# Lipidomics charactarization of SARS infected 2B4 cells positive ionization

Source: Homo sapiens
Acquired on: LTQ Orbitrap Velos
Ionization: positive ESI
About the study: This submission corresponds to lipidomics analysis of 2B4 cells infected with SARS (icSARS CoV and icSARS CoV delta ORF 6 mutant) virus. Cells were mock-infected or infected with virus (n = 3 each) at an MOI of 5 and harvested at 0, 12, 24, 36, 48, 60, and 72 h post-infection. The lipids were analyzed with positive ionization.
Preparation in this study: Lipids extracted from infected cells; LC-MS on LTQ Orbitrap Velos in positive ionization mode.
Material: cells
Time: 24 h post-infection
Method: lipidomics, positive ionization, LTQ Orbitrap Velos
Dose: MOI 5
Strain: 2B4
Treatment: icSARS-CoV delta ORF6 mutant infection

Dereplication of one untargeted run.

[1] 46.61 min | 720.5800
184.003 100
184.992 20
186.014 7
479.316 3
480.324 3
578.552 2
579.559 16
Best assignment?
Not annotated.

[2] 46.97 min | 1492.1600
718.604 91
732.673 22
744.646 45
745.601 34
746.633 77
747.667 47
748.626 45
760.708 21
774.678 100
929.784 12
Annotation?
Unknown.

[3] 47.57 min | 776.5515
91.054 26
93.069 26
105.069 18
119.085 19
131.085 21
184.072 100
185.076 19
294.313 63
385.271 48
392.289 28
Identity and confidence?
The ion is C45H79NO7P+. Confidence 1.00.
Peaks: 91.054: C7H7+ | 93.069: C7H9+ | 105.069: C8H9+ | 119.085: C9H11+ | 131.085: C10H11+ | 184.072: C5H15NO4P+ | 294.313: C20H40N+ | 385.271: C25H37O3+ | 392.289: C20H43NO4P+

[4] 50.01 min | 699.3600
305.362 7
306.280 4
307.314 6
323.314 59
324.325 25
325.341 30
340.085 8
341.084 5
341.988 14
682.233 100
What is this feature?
Unknown.

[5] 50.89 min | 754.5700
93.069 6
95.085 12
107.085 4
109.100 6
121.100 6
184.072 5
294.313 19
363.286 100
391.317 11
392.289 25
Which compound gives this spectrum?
The ion is C43H81NO7P+. Confidence 1.00.
Peaks: 93.069: C7H9+ | 95.085: C7H11+ | 107.085: C8H11+ | 109.100: C8H13+ | 121.100: C9H13+ | 184.072: C5H15NO4P+ | 294.313: C20H40N+ | 363.286: C23H39O3+ | 391.317: C25H43O3+ | 392.289: C20H43NO4P+

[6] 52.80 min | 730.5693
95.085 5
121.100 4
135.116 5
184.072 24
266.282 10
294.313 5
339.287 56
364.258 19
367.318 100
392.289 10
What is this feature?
The ion is C41H81NO7P+. Confidence 0.99.
Peaks: 95.085: C7H11+ | 121.100: C9H13+ | 135.116: C10H15+ | 184.072: C5H15NO4P+ | 266.282: C18H36N+ | 294.313: C20H40N+ | 339.287: C21H39O3+ | 364.258: C18H39NO4P+ | 367.318: C23H43O3+ | 392.289: C20H43NO4P+

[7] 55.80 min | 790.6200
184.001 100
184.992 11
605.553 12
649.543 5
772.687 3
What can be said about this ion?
No confident match or formula.

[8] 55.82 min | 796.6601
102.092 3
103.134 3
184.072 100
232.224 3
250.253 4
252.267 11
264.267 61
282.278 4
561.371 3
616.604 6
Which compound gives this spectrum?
HexCer 18:1;O2/23:1, C47H89NO8, [M+H]+; hexosylceramide by its class-specific fragments.
Peaks: 252.267: C17H34N+ | 264.267: C18H34N+
